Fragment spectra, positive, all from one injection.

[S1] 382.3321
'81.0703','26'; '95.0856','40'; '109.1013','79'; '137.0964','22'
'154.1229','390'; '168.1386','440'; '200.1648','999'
Likely formula C23H43NO3 ([M+H]+, ion C23H44NO3+). RT 675 s.
Fragment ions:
- 200.1648 C11H22NO2+
- 168.1386 C10H18NO+
- 154.1229 C9H16NO+
- 109.1013 C8H13+
- 95.0856 C7H11+

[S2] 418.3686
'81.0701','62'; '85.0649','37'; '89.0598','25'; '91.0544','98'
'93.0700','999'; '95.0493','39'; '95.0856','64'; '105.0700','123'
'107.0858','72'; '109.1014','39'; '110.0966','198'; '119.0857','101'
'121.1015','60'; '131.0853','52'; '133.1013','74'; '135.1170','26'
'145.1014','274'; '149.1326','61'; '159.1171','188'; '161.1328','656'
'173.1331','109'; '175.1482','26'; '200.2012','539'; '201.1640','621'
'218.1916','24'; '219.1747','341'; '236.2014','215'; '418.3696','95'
Ion formula probably C27H48NO2+. RT 686 s.
Fragment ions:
- 418.3696 C27H48NO2+ precursor
- 236.2014 C15H26NO+
- 219.1747 C15H23O+
- 201.1640 C15H21+
- 200.2012 C12H26NO+
- 173.1331 C13H17+
- 161.1328 C12H17+
- 159.1171 C12H15+
- 149.1326 C11H17+
- 145.1014 C11H13+
- 133.1013 C10H13+
- 131.0853 C10H11+
- 121.1015 C9H13+
- 119.0857 C9H11+
- 110.0966 C7H12N+
- 107.0858 C8H11+
- 105.0700 C8H9+
- 95.0856 C7H11+
- 93.0700 C7H9+
- 91.0544 C7H7+
- 81.0701 C6H9+

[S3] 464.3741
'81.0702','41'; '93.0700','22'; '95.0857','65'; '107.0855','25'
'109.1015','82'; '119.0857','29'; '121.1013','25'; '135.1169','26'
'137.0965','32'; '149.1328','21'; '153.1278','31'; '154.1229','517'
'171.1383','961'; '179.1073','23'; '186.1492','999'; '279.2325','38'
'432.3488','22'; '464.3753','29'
Ion formula probably C28H50NO4+. RT 668 s.
Fragment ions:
- 464.3753 C28H50NO4+ precursor
- 186.1492 C10H20NO2+
- 171.1383 C10H19O2+
- 154.1229 C9H16NO+
- 109.1015 C8H13+
- 95.0857 C7H11+
- 81.0702 C6H9+

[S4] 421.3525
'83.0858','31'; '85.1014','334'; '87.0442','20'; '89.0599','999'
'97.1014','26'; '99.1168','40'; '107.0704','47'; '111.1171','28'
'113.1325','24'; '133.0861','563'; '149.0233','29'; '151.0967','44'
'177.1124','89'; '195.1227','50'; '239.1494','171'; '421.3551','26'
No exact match. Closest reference: Laureth-5, CCCCCCCCCCCCOCCOCCOCCOCCOCCO ([M+H]+ 407.3367), shifted by +14.0157 (+CH2). Ion C23H49O6+, neutral C23H48O6. Probably one more CH2 (methylated form or homolog); the site is not known. The link is tentative. RT 655 s.
Fragment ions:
- 421.3551 C23H49O6+ precursor
- 239.1494 C10H23O6+
- 195.1227 C8H19O5+
- 151.0967 C6H15O4+
- 113.1325 C8H17+
- 111.1171 C8H15+
- 99.1168 C7H15+
- 97.1014 C7H13+
- 87.0442 C4H7O2+
- 85.1014 C6H13+
- 83.0858 C6H11+

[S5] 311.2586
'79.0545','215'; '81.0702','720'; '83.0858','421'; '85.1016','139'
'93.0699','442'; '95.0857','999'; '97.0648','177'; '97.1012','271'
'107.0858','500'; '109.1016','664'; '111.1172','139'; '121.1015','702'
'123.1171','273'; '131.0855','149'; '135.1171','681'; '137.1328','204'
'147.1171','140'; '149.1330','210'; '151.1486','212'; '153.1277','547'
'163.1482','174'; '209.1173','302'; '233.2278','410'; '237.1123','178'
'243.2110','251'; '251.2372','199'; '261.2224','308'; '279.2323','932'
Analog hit: FA 18:2;O | [M+H]+ | delta +14.0157 | +CH2. Formula C19H34O3, [M+H]+. The link is tentative. RT 669 s.
Fragment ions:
- 279.2323 C18H31O2+ (CH4O lost)
- 261.2224 C18H29O+ (CH6O2 lost)
- 243.2110 C18H27+ (CH8O3 lost)
- 163.1482 C12H19+
- 153.1277 C10H17O+
- 151.1486 C11H19+
- 149.1330 C11H17+
- 147.1171 C11H15+
- 137.1328 C10H17+
- 135.1171 C10H15+
- 131.0855 C10H11+
- 123.1171 C9H15+
- 121.1015 C9H13+
- 111.1172 C8H15+
- 109.1016 C8H13+
- 107.0858 C8H11+
- 97.1012 C7H13+
- 97.0648 C6H9O+
- 95.0857 C7H11+
- 93.0699 C7H9+
- 85.1016 C6H13+
- 83.0858 C6H11+
- 81.0702 C6H9+
- 79.0545 C6H7+

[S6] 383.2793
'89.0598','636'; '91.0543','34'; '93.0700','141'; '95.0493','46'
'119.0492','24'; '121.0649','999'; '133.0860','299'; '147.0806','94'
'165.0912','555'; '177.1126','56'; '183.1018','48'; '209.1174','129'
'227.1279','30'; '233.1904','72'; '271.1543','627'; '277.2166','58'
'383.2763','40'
The ion is C22H39O5+. RT 628 s.
Fragment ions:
- 383.2763 C22H39O5+ precursor
- 277.2166 C18H29O2+
- 271.1543 C14H23O5+
- 233.1904 C16H25O+
- 209.1174 C12H17O3+
- 183.1018 C10H15O3+
- 165.0912 C10H13O2+
- 147.0806 C10H11O+
- 121.0649 C8H9O+
- 95.0493 C6H7O+
- 93.0700 C7H9+

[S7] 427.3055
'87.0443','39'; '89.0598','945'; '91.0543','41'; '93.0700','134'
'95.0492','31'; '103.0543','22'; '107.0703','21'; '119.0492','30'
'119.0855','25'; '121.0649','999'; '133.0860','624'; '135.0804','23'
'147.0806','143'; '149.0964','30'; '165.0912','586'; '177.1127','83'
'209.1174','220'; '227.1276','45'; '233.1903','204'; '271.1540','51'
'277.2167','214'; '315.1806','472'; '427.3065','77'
The ion is C24H43O6+. RT 628 s.
Fragment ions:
- 427.3065 C24H43O6+ precursor
- 315.1806 C16H27O6+
- 277.2167 C18H29O2+
- 271.1540 C14H23O5+
- 233.1903 C16H25O+
- 227.1276 C12H19O4+
- 209.1174 C12H17O3+
- 165.0912 C10H13O2+
- 147.0806 C10H11O+
- 121.0649 C8H9O+
- 93.0700 C7H9+
- 91.0543 C7H7+

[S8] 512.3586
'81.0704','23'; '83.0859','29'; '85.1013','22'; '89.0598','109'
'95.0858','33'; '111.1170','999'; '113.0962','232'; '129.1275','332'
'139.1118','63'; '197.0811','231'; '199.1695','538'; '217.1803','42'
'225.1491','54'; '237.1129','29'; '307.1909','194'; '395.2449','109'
The ion is C28H50NO7+. RT 677 s.
Fragment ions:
- 307.1909 C18H27O4+
- 225.1491 C13H21O3+
- 217.1803 C12H25O3+
- 199.1695 C12H23O2+
- 197.0811 C10H13O4+
- 139.1118 C9H15O+
- 129.1275 C8H17O+
- 113.0962 C7H13O+
- 111.1170 C8H15+

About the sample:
Source given for the study: environmental samples
Acquired on: Q Exactive
Preparation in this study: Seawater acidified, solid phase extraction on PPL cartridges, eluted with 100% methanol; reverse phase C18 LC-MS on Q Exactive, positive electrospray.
Extract: solid phase extraction (PPL), methanol
Material: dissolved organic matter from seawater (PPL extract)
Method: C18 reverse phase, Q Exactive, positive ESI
Project: Lab ETNP 2017 and 2018
Repository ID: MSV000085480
